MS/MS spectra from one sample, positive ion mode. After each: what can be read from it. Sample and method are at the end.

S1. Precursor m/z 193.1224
91.055 | 0.04 C7H7+ / 105.070 | 0.08 C8H9+ (C4H8O2 lost) / 109.065 | 0.05 C7H9O+ (C5H8O lost) / 119.086 | 0.07 C9H11+ (C3H6O2 lost) / 133.065 | 0.09 C9H9O+ (C3H8O lost) / 133.101 | 0.16 C10H13+ (C2H4O2 lost) / 147.081 | 0.05 C10H11O+ (C2H6O lost) / 147.117 | 0.18 C11H15+ (CH2O2 lost) / 149.096 | 0.07 C10H13O+ (C2H4O lost) / 151.075 | 0.05 C9H11O2+ (C3H6 lost) / 157.101 | 0.11 C12H13+ (2 H2O lost) / 161.060 | 0.06 / 165.091 | 0.05 C10H13O2+ (C2H4 lost) / 165.128 | 0.06 C11H17O+ (CO lost) / 175.076 | 0.04 / 175.112 | 0.28 C12H15O+ (H2O lost) / 178.078 | 0.06 / 193.123 | 1.00 C12H17O2+ (precursor)
ID: The ion is C12H17O2+. (p = 1.00). Retention time: 10.5 min.

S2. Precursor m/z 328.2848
95.086 | 0.08 C7H11+ / 109.102 | 0.06 C8H13+ / 123.081 | 0.06 C8H11O+ / 140.107 | 0.24 C8H14NO+ / 142.159 | 0.26 C9H20N+ / 154.123 | 0.24 C9H16NO+ / 158.118 | 0.73 C8H16NO2+ / 176.128 | 0.51 C8H18NO3+ / 186.149 | 1.00 C10H20NO2+ / 226.131 | 0.06 / 254.127 | 0.07 / 268.105 | 0.06 / 268.143 | 0.11 / 282.158 | 0.07 / 300.169 | 0.12 / 310.151 | 0.06 / 310.238 | 0.08 / 328.285 | 0.18 C19H38NO3+ (precursor)
ID: The ion is C19H38NO3+. (p = 0.97). Retention time: 10.5 min.

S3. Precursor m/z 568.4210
93.071 | 0.02 C7H9+ / 95.086 | 0.05 C7H11+ / 110.097 | 0.02 C7H12N+ / 116.071 | 0.03 C5H10NO2+ / 138.091 | 0.02 C8H12NO+ / 147.117 | 0.02 C11H15+ / 170.118 | 0.12 C9H16NO2+ / 238.181 | 0.04 C14H24NO2+ / 280.228 | 0.02 C17H30NO2+ / 303.338 | 0.04 / 308.222 | 0.06 C18H30NO3+ / 326.233 | 0.07 C18H32NO4+ / 444.348 | 0.04 / 462.358 | 0.05 / 480.369 | 0.02 C28H50NO5+ (C4H8O2 lost) / 532.400 | 0.08 C32H54NO5+ (2 H2O lost) / 550.410 | 0.29 C32H56NO6+ (H2O lost) / 568.421 | 1.00 C32H58NO7+ (precursor)
ID: The ion is C32H58NO7+. (p = 0.99). Retention time: 10.5 min.

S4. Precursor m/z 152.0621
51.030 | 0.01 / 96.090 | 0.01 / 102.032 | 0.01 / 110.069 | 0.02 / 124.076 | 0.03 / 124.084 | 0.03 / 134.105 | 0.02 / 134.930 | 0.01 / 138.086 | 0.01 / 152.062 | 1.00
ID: No confident match or formula. Retention time: 10.5 min.

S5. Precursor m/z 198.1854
69.071 | 0.08 C5H9+ / 81.071 | 0.05 C6H9+ / 83.086 | 0.18 C6H11+ / 95.086 | 0.04 C7H11+ / 97.065 | 0.05 C6H9O+ / 97.102 | 0.13 C7H13+ / 100.076 | 0.07 C5H10NO+ (C7H14 lost) / 107.086 | 0.07 C8H11+ (C4H13NO lost) / 109.102 | 0.04 C8H13+ (C4H11NO lost) / 111.081 | 0.05 C7H11O+ (C5H13N lost) / 114.092 | 0.07 C6H12NO+ (C6H12 lost) / 121.101 | 0.06 C9H13+ (C3H11NO lost) / 125.096 | 0.04 C8H13O+ (C4H11N lost) / 128.107 | 0.05 C7H14NO+ (C5H10 lost) / 139.148 | 0.05 C10H19+ (C2H5NO lost) / 163.148 | 0.34 C12H19+ (H2O + NH3 lost) / 181.159 | 0.26 C12H21O+ (NH3 lost) / 198.185 | 1.00 C12H24NO+ (precursor)
ID: Level 3: related to the [M+H-H2O]+ ion of 12-Hydroxy lauric acid, O=C(O)CCCCCCCCCCCO, with +HN -O (-0.9840 Da). 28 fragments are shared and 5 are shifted. That gives C12H24NO+. Most simply O replaced by NH (such as acid to amide), position undetermined. Retention time: 10.6 min.

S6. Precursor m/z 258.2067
57.071 | 0.10 C4H9+ / 76.040 | 0.09 C2H6NO2+ / 76.077 | 0.08 C3H10NO+ / 83.086 | 0.07 C6H11+ / 85.102 | 0.09 C6H13+ / 107.086 | 0.10 C8H11+ / 163.149 | 0.19 C12H19+ (C2H9NO3 lost) / 180.175 | 0.21 C12H22N+ (C2H6O3 lost) / 181.159 | 0.08 C12H21O+ (C2H7NO2 lost) / 184.121 | 0.09 / 198.100 | 0.12 / 198.136 | 0.16 / 212.115 | 0.09 / 212.152 | 0.14 / 216.102 | 0.19 / 226.180 | 1.00 C13H24NO2+ (CH4O lost) / 230.127 | 0.09 / 258.207 | 0.28 C14H28NO3+ (precursor)
ID: Ion C14H28NO3+, likely [M+H]+ of C14H27NO3; structure open. (p = 0.91). Retention time: 10.6 min.

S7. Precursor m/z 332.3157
57.071 | 0.02 C4H9+ / 70.066 | 0.01 C4H8N+ / 71.086 | 0.01 C5H11+ / 85.102 | 0.01 C6H13+ / 88.076 | 0.12 C4H10NO+ / 132.102 | 0.01 C6H14NO2+ / 150.113 | 0.05 C6H16NO3+ / 270.279 | 0.17 C17H36NO+ (C2H6O2 lost) / 314.180 | 0.01 / 314.305 | 0.02 C19H40NO2+ (H2O lost) / 332.316 | 1.00 C19H42NO3+ (precursor)
ID: Ion C19H42NO3+, likely [M+H]+ of C19H41NO3; structure open. (p = 0.88). Retention time: 10.6 min.
Chance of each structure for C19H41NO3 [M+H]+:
- CCCCCCCCCCCCCN(CCO)CCOCCO (in silico), p=20%
- not listed, p=80%

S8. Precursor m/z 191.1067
81.071 | 0.04 C6H9+ / 93.070 | 0.02 C7H9+ (C5H6O2 lost) / 107.086 | 0.02 C8H11+ (C4H4O2 lost) / 111.044 | 0.02 C6H7O2+ (C6H8 lost) / 121.065 | 0.02 C8H9O+ (C4H6O lost) / 121.102 | 0.03 C9H13+ (C3H2O2 lost) / 125.060 | 0.02 C7H9O2+ (C5H6 lost) / 129.055 | 0.03 / 131.086 | 0.09 C10H11+ (C2H4O2 lost) / 135.081 | 0.03 C9H11O+ (C3H4O lost) / 135.117 | 0.02 C10H15+ (C2O2 lost) / 145.101 | 0.08 C11H13+ (CH2O2 lost) / 149.096 | 0.05 C10H13O+ (C2H2O lost) / 163.075 | 0.03 C10H11O2+ (C2H4 lost) / 163.112 | 0.07 C11H15O+ (CO lost) / 173.096 | 0.10 C12H13O+ (H2O lost) / 173.133 | 0.02 / 191.107 | 1.00 C12H15O2+ (precursor)
ID: The ion is C12H15O2+. (p = 1.00). Retention time: 10.6 min.

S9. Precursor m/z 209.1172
81.071 | 0.04 C6H9+ / 99.045 | 0.03 C5H7O2+ / 111.044 | 0.06 C6H7O2+ (C6H10O lost) / 121.102 | 0.04 C9H13+ (C3H4O3 lost) / 135.081 | 0.05 C9H11O+ (C3H6O2 lost) / 135.117 | 0.04 C10H15+ (C2H2O3 lost) / 145.101 | 0.04 C11H13+ (CH2O2 + H2O lost) / 149.096 | 0.09 C10H13O+ (C2H4O2 lost) / 163.112 | 0.08 C11H15O+ (CH2O2 lost) / 166.078 | 0.06 / 167.086 | 0.05 / 173.096 | 0.04 C12H13O+ (2 H2O lost) / 179.086 | 0.06 / 181.101 | 0.15 / 191.107 | 0.24 C12H15O2+ (H2O lost) / 193.122 | 0.07 / 194.109 | 0.09 / 209.118 | 1.00 C12H17O3+ (precursor)
ID: The ion is C12H17O3+. (p = 1.00). Retention time: 10.6 min.

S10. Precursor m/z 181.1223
81.070 | 0.03 C6H9+ / 83.050 | 0.08 C5H7O+ (C6H10O lost) / 93.070 | 0.06 C7H9+ (C4H8O2 lost) / 107.086 | 0.06 C8H11+ (C3H6O2 lost) / 111.044 | 0.07 C6H7O2+ (C5H10 lost) / 111.081 | 0.05 C7H11O+ (C4H6O lost) / 116.972 | 0.04 / 119.086 | 0.03 C9H11+ (C2H6O2 lost) / 121.065 | 0.06 C8H9O+ (C3H8O lost) / 121.102 | 0.09 C9H13+ (C2H4O2 lost) / 125.060 | 0.06 C7H9O2+ (C4H8 lost) / 129.055 | 0.04 / 135.117 | 0.11 C10H15+ (CH2O2 lost) / 139.076 | 0.05 C8H11O2+ (C3H6 lost) / 145.101 | 0.05 C11H13+ (2 H2O lost) / 163.112 | 0.15 C11H15O+ (H2O lost) / 166.078 | 0.06 / 181.122 | 1.00 C11H17O2+ (precursor)
ID: The ion is C11H17O2+. (p = 1.00). Retention time: 10.7 min.
Chance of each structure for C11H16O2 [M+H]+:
- Dihydroactinidiolide, CC1(C)CCCC2(C)OC(=O)C=C12, p=16%
- not listed, p=84%

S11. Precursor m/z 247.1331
111.044 | 0.05 C6H7O2+ / 129.055 | 0.05 C6H9O3+ / 135.044 | 0.17 C8H7O2+ / 145.101 | 0.04 C11H13+ / 149.060 | 0.04 C9H9O2+ (C6H10O lost) / 159.081 | 0.04 C11H11O+ (C4H8O2 lost) / 159.117 | 0.07 C12H15+ (C3H4O3 lost) / 163.075 | 0.07 C10H11O2+ (C5H8O lost) / 173.096 | 0.06 C12H13O+ (C3H6O2 lost) / 173.133 | 0.07 C13H17+ (C2H2O3 lost) / 187.075 | 0.06 C12H11O2+ (C3H8O lost) / 187.112 | 0.11 C13H15O+ (C2H4O2 lost) / 187.148 | 0.05 / 201.127 | 0.07 C14H17O+ (CH2O2 lost) / 205.122 | 0.08 C13H17O2+ (C2H2O lost) / 219.138 | 0.05 C14H19O2+ (CO lost) / 229.122 | 0.08 C15H17O2+ (H2O lost) / 247.133 | 1.00 C15H19O3+ (precursor)
ID: The ion is C15H19O3+. (p = 1.00). Retention time: 10.7 min.

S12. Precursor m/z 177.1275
79.055 | 0.02 C6H7+ (C6H10O lost) / 81.071 | 0.02 C6H9+ (C6H8O lost) / 93.070 | 0.04 C7H9+ (C5H8O lost) / 107.086 | 0.04 C8H11+ (C4H6O lost) / 117.070 | 0.03 C9H9+ (C3H8O lost) / 119.086 | 0.02 C9H11+ (C3H6O lost) / 121.065 | 0.02 C8H9O+ (C4H8 lost) / 121.101 | 0.06 C9H13+ (C3H4O lost) / 131.086 | 0.04 C10H11+ (C2H6O lost) / 133.101 | 0.04 C10H13+ (C2H4O lost) / 135.081 | 0.04 C9H11O+ (C3H6 lost) / 135.117 | 0.03 C10H15+ (C2H2O lost) / 149.060 | 0.02 / 149.096 | 0.05 C10H13O+ (C2H4 lost) / 149.133 | 0.04 C11H17+ (CO lost) / 159.081 | 0.03 / 159.117 | 0.11 C12H15+ (H2O lost) / 177.128 | 1.00 C12H17O+ (precursor)
ID: The ion is C12H17O+. (p = 1.00). Retention time: 10.7 min.

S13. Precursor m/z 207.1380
81.071 | 0.04 C6H9+ / 93.070 | 0.03 C7H9+ / 95.086 | 0.05 C7H11+ / 97.065 | 0.07 C6H9O+ / 105.070 | 0.05 C8H9+ / 109.065 | 0.05 C7H9O+ (C6H10O lost) / 119.086 | 0.06 C9H11+ (C4H8O2 lost) / 123.081 | 0.29 C8H11O+ (C5H8O lost) / 133.101 | 0.05 C10H13+ (C3H6O2 lost) / 145.101 | 0.03 C11H13+ (C2H6O2 lost) / 147.080 | 0.04 C10H11O+ (C3H8O lost) / 147.117 | 0.08 C11H15+ (C2H4O2 lost) / 161.133 | 0.11 C12H17+ (CH2O2 lost) / 171.117 | 0.04 C13H15+ (2 H2O lost) / 179.143 | 0.03 C12H19O+ (CO lost) / 189.127 | 0.10 C13H17O+ (H2O lost) / 192.094 | 0.02 / 207.138 | 1.00 C13H19O2+ (precursor)
ID: The ion is C13H19O2+. (p = 1.00). Retention time: 10.7 min.

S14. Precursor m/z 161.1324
55.055 | 0.01 / 67.055 | 0.02 C5H7+ (C7H10 lost) / 69.071 | 0.01 C5H9+ (C7H8 lost) / 79.055 | 0.01 C6H7+ (C6H10 lost) / 81.071 | 0.03 C6H9+ (C6H8 lost) / 91.055 | 0.06 C7H7+ (C5H10 lost) / 93.070 | 0.03 C7H9+ (C5H8 lost) / 95.086 | 0.02 C7H11+ (C5H6 lost) / 105.070 | 0.15 C8H9+ (C4H8 lost) / 107.086 | 0.01 C8H11+ (C4H6 lost) / 117.070 | 0.01 / 119.086 | 0.26 C9H11+ (C3H6 lost) / 133.065 | 0.02 / 133.101 | 0.19 C10H13+ (C2H4 lost) / 143.086 | 0.02 / 146.073 | 0.01 / 159.117 | 0.01 / 161.133 | 1.00 C12H17+ (precursor)
ID: The ion is C12H17+. (p = 0.99). Retention time: 10.8 min.

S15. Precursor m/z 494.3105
52.921 | 0.02 / 54.922 | 0.04 / 84.045 | 0.09 C4H6NO+ / 101.060 | 0.03 / 116.071 | 0.23 C5H10NO2+ / 119.086 | 0.03 / 124.076 | 0.05 C7H10NO+ / 142.086 | 0.04 C7H12NO2+ / 143.070 | 0.05 C7H11O3+ / 156.102 | 0.07 C8H14NO2+ / 236.165 | 0.03 / 248.164 | 0.16 C15H22NO2+ / 347.222 | 0.03 / 420.192 | 0.05 / 444.273 | 0.04 / 462.286 | 0.03 / 476.301 | 0.92 C27H42NO6+ (H2O lost) / 494.312 | 1.00 C27H44NO7+ (precursor)
ID: The ion is C27H44NO7+. (p = 1.00). Retention time: 10.8 min.

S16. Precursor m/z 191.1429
81.071 | 0.03 C6H9+ / 107.086 | 0.03 C8H11+ (C5H8O lost) / 119.086 | 0.01 C9H11+ (C4H8O lost) / 121.065 | 0.04 C8H9O+ (C5H10 lost) / 121.101 | 0.02 C9H13+ (C4H6O lost) / 131.086 | 0.05 C10H11+ (C3H8O lost) / 133.101 | 0.02 C10H13+ (C3H6O lost) / 135.081 | 0.03 C9H11O+ (C4H8 lost) / 135.117 | 0.02 C10H15+ (C3H4O lost) / 145.101 | 0.04 C11H13+ (C2H6O lost) / 149.096 | 0.03 C10H13O+ (C3H6 lost) / 149.133 | 0.01 C11H17+ (C2H2O lost) / 159.081 | 0.01 / 163.075 | 0.02 / 163.112 | 0.03 C11H15O+ (C2H4 lost) / 173.096 | 0.03 / 173.133 | 0.03 C13H17+ (H2O lost) / 191.143 | 1.00 C13H19O+ (precursor)
ID: The ion is C13H19O+. (p = 0.99). Retention time: 10.8 min.

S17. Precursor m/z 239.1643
81.071 | 0.06 C6H9+ / 93.070 | 0.05 C7H9+ / 95.050 | 0.18 C6H7O+ / 95.086 | 0.05 C7H11+ / 97.065 | 0.07 C6H9O+ / 119.086 | 0.05 C9H11+ / 161.133 | 0.06 C12H17+ (C2H6O3 lost) / 179.143 | 0.05 C12H19O+ (C2H4O2 lost) / 183.117 | 0.07 / 185.133 | 0.05 C14H17+ (3 H2O lost) / 189.128 | 0.06 C13H17O+ (CH6O2 lost) / 197.096 | 0.05 / 197.133 | 0.08 / 211.112 | 0.10 / 211.148 | 0.06 / 221.154 | 0.54 C14H21O2+ (H2O lost) / 224.120 | 0.05 / 239.164 | 1.00 C14H23O3+ (precursor)
ID: The ion is C14H23O3+. (p = 1.00). Retention time: 10.9 min.

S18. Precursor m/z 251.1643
109.102 | 0.06 C8H13+ / 135.081 | 0.11 C9H11O+ / 149.096 | 0.06 C10H13O+ / 159.117 | 0.08 C12H15+ (C3H8O3 lost) / 163.112 | 0.09 C11H15O+ (C4H8O2 lost) / 173.133 | 0.10 C13H17+ (C2H6O3 lost) / 177.128 | 0.07 C12H17O+ (C3H6O2 lost) / 191.107 | 0.09 C12H15O2+ (C3H8O lost) / 191.143 | 0.22 C13H19O+ (C2H4O2 lost) / 195.117 | 0.11 / 209.096 | 0.07 / 209.133 | 0.12 / 219.138 | 0.19 C14H19O2+ (CH4O lost) / 223.112 | 0.17 / 223.148 | 0.09 / 233.154 | 0.10 C15H21O2+ (H2O lost) / 236.120 | 0.10 / 251.165 | 1.00 C15H23O3+ (precursor)
ID: The ion is C15H23O3+. (p = 1.00). Retention time: 10.9 min.

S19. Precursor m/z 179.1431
81.071 | 0.03 C6H9+ (C6H10O lost) / 93.070 | 0.02 C7H9+ (C5H10O lost) / 95.086 | 0.04 C7H11+ (C5H8O lost) / 105.070 | 0.02 C8H9+ (C4H10O lost) / 107.086 | 0.02 C8H11+ (C4H8O lost) / 109.065 | 0.03 C7H9O+ (C5H10 lost) / 109.102 | 0.03 C8H13+ (C4H6O lost) / 119.086 | 0.05 C9H11+ (C3H8O lost) / 121.102 | 0.02 C9H13+ (C3H6O lost) / 123.081 | 0.05 C8H11O+ (C4H8 lost) / 133.101 | 0.05 C10H13+ (C2H6O lost) / 137.060 | 0.02 / 137.096 | 0.04 C9H13O+ (C3H6 lost) / 151.076 | 0.02 / 151.112 | 0.02 C10H15O+ (C2H4 lost) / 161.096 | 0.03 / 161.133 | 0.04 C12H17+ (H2O lost) / 179.143 | 1.00 C12H19O+ (precursor)
ID: The ion is C12H19O+. (p = 1.00). Retention time: 10.9 min.

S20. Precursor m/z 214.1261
57.071 | 0.18 C4H9+ (piece *CCCC) / 71.086 | 0.22 C5H11+ (piece *CCCCC) / 85.102 | 0.02 / 102.001 | 1.00 C3H4NOS+ / 158.050 | 0.11 / 158.104 | 0.02 / 214.126 | 0.98 C11H20NOS+ (precursor)
ID: Octhilinone, CCCCCCCCn1sccc1=O; C11H19NOS, [M+H]+. No standard was run. (p = 0.96). Retention time: 10.9 min.
Chance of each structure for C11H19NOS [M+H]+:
- Octhilinone, CCCCCCCCn1sccc1=O, p=96%
- not listed, p=4%

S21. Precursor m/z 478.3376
60.045 | 0.20 C2H6NO+ / 81.071 | 0.06 C6H9+ / 95.086 | 0.08 C7H11+ / 102.055 | 0.07 C4H8NO2+ / 141.018 | 0.08 C6H5O4+ / 219.036 | 0.05 / 254.284 | 0.08 C17H36N+ / 266.284 | 0.09 C18H36N+ / 284.295 | 0.58 C18H38NO+ / 302.305 | 0.38 C18H40NO2+ / 303.345 | 0.06 / 308.295 | 0.06 / 326.305 | 0.18 / 344.316 | 0.12 C20H42NO3+ / 367.308 | 0.16 / 442.317 | 0.11 C24H44NO6+ (2 H2O lost) / 460.327 | 0.18 C24H46NO7+ (H2O lost) / 478.337 | 1.00 C24H48NO8+ (precursor)
ID: Ion C24H48NO8+, likely [M+H]+ of C24H47NO8; structure open. (p = 0.96). Retention time: 10.9 min.

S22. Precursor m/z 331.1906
183.117 | 0.05 C14H15+ / 203.107 | 0.19 C13H15O2+ / 211.112 | 0.06 C15H15O+ / 215.107 | 0.05 C14H15O2+ / 225.128 | 0.06 C16H17O+ / 229.123 | 0.06 C15H17O2+ / 243.138 | 0.07 C16H19O2+ (C4H8O2 lost) / 253.122 | 0.05 C17H17O2+ (C3H10O2 lost) / 257.117 | 0.07 / 257.154 | 0.06 C17H21O2+ (C3H6O2 lost) / 271.133 | 0.11 C17H19O3+ (C3H8O lost) / 271.170 | 0.10 C18H23O2+ (C2H4O2 lost) / 285.185 | 0.07 / 299.127 | 0.07 / 299.164 | 0.07 C19H23O3+ (CH4O lost) / 313.143 | 0.06 / 313.179 | 0.07 / 331.189 | 1.00 C20H27O4+ (precursor)
ID: The ion is C20H27O4+. (p = 1.00). Retention time: 11.0 min.

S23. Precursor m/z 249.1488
57.071 | 0.12 C4H9+ / 119.086 | 0.01 / 121.065 | 0.03 C8H9O+ / 123.081 | 0.02 / 137.133 | 0.02 / 147.117 | 0.02 / 151.076 | 0.03 C9H11O2+ (C6H10O lost) / 161.133 | 0.02 / 165.091 | 0.13 C10H13O2+ (C5H8O lost) / 165.128 | 0.09 C11H17O+ (C4H4O2 lost) / 179.143 | 0.03 C12H19O+ (C3H2O2 lost) / 189.128 | 0.04 C13H17O+ (C2H4O2 lost) / 193.086 | 0.03 C11H13O3+ (C4H8 lost) / 207.138 | 0.61 C13H19O2+ (C2H2O lost) / 221.154 | 0.01 / 249.149 | 1.00 C15H21O3+ (precursor)
ID: The ion is C15H21O3+. (p = 1.00). Retention time: 11.0 min.

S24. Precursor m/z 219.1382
107.086 | 0.02 / 117.070 | 0.02 / 119.086 | 0.04 C9H11+ / 131.086 | 0.12 C10H11+ (C4H8O2 lost) / 133.101 | 0.03 C10H13+ (C4H6O2 lost) / 145.101 | 0.18 C11H13+ (C3H6O2 lost) / 147.117 | 0.03 / 159.081 | 0.05 C11H11O+ (C3H8O lost) / 159.117 | 0.09 C12H15+ (C2H4O2 lost) / 163.075 | 0.03 C10H11O2+ (C4H8 lost) / 173.096 | 0.02 / 173.133 | 0.67 C13H17+ (CH2O2 lost) / 177.091 | 0.04 C11H13O2+ (C3H6 lost) / 177.127 | 0.02 / 191.107 | 0.03 / 191.143 | 0.07 C13H19O+ (CO lost) / 201.127 | 0.05 C14H17O+ (H2O lost) / 219.138 | 1.00 C14H19O2+ (precursor)
ID: The ion is C14H19O2+. (p = 1.00). Retention time: 11.1 min.

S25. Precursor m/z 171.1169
89.072 | 0.01 / 91.055 | 0.01 C7H7+ (C6H8 lost) / 115.055 | 0.01 C9H7+ (C4H8 lost) / 128.062 | 0.02 C10H8+• / 129.070 | 0.06 C10H9+ (C3H6 lost) / 142.078 | 0.01 / 143.086 | 0.11 C11H11+ (C2H4 lost) / 156.094 | 0.10 C12H12+• / 171.117 | 1.00 C13H15+ (precursor)
ID: The ion is C13H15+. (p = 0.99). Retention time: 11.1 min.

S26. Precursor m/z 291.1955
119.086 | 0.05 C9H11+ / 145.101 | 0.04 C11H13+ / 147.081 | 0.05 C10H11O+ / 149.096 | 0.06 C10H13O+ / 157.101 | 0.05 C12H13+ / 161.096 | 0.05 C11H13O+ / 171.117 | 0.04 C13H15+ / 175.112 | 0.04 C12H15O+ / 203.107 | 0.05 C13H15O2+ (C5H12O lost) / 217.122 | 0.06 C14H17O2+ (C4H10O lost) / 231.102 | 0.07 / 231.138 | 0.09 C15H19O2+ (C3H8O lost) / 249.127 | 0.05 / 259.133 | 0.06 / 263.143 | 0.06 / 273.149 | 0.05 / 273.185 | 0.15 C18H25O2+ (H2O lost) / 291.196 | 1.00 C18H27O3+ (precursor)
ID: The ion is C18H27O3+. (p = 0.98). Retention time: 11.1 min.

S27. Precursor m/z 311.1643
69.071 | 0.10 C5H9+ / 81.071 | 0.10 C6H9+ / 83.086 | 0.10 C6H11+ / 95.086 | 0.10 C7H11+ / 97.102 | 0.07 C7H13+ / 121.102 | 0.06 C9H13+ / 135.117 | 0.06 C10H15+ / 209.133 | 0.06 C16H17+ / 223.112 | 0.07 C16H15O+ (C4H8O2 lost) / 223.148 | 0.06 C17H19+ (C3H4O3 lost) / 237.127 | 0.42 C17H17O+ (C3H6O2 lost) / 251.107 | 0.09 C17H15O2+ (C3H8O lost) / 251.143 | 0.15 C18H19O+ (C2H4O2 lost) / 265.158 | 0.06 / 269.154 | 0.06 C18H21O2+ (C2H2O lost) / 279.138 | 0.21 C19H19O2+ (CH4O lost) / 293.154 | 0.08 C20H21O2+ (H2O lost) / 311.164 | 1.00 C20H23O3+ (precursor)
ID: The ion is C20H23O3+. (p = 1.00). Retention time: 11.1 min.

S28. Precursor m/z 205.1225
121.065 | 0.03 C8H9O+ (C5H8O lost) / 121.101 | 0.04 C9H13+ (C4H4O2 lost) / 131.086 | 0.05 C10H11+ (C3H6O2 lost) / 135.081 | 0.04 C9H11O+ (C4H6O lost) / 145.065 | 0.04 C10H9O+ (C3H8O lost) / 145.101 | 0.17 C11H13+ (C2H4O2 lost) / 147.081 | 0.06 C10H11O+ (C3H6O lost) / 149.060 | 0.05 C9H9O2+ (C4H8 lost) / 149.096 | 0.05 C10H13O+ (C3H4O lost) / 159.117 | 0.09 C12H15+ (CH2O2 lost) / 161.096 | 0.04 C11H13O+ (C2H4O lost) / 163.075 | 0.04 C10H11O2+ (C3H6 lost) / 163.112 | 0.09 C11H15O+ (C2H2O lost) / 177.070 | 0.11 / 177.091 | 0.05 C11H13O2+ (C2H4 lost) / 177.127 | 0.06 C12H17O+ (CO lost) / 187.112 | 0.11 C13H15O+ (H2O lost) / 205.122 | 1.00 C13H17O2+ (precursor)
ID: The ion is C13H17O2+. (p = 1.00). Retention time: 11.1 min.

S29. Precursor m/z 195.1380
81.070 | 0.05 C6H9+ / 83.050 | 0.09 C5H7O+ / 93.070 | 0.05 C7H9+ / 107.086 | 0.05 C8H11+ (C4H8O2 lost) / 111.044 | 0.10 C6H7O2+ (C6H12 lost) / 125.060 | 0.09 C7H9O2+ (C5H10 lost) / 129.055 | 0.08 / 133.101 | 0.04 C10H13+ (C2H6O2 lost) / 135.081 | 0.07 C9H11O+ (C3H8O lost) / 135.117 | 0.08 C10H15+ (C2H4O2 lost) / 139.075 | 0.06 C8H11O2+ (C4H8 lost) / 159.117 | 0.04 C12H15+ (2 H2O lost) / 165.070 | 0.05 / 167.086 | 0.07 / 167.107 | 0.05 C10H15O2+ (C2H4 lost) / 177.127 | 0.08 C12H17O+ (H2O lost) / 180.094 | 0.07 / 195.138 | 1.00 C12H19O2+ (precursor)
ID: The ion is C12H19O2+. (p = 1.00). Retention time: 11.2 min.

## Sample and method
Listed for the study as a whole: Synechococcus, environmental samples
Mass spectrometer: Orbitrap QExactive HF
Preparation in this study: Solid-phase extracted DOM and algal extracts, reversed-phase LC, Orbitrap Q Exactive HF, positive mode MS2.
This injection: material: mixture of algal extract and marine DOM
Project: DOM Interlab-LCMS 2021 - lab15
Keywords: DOM, Interlab Study
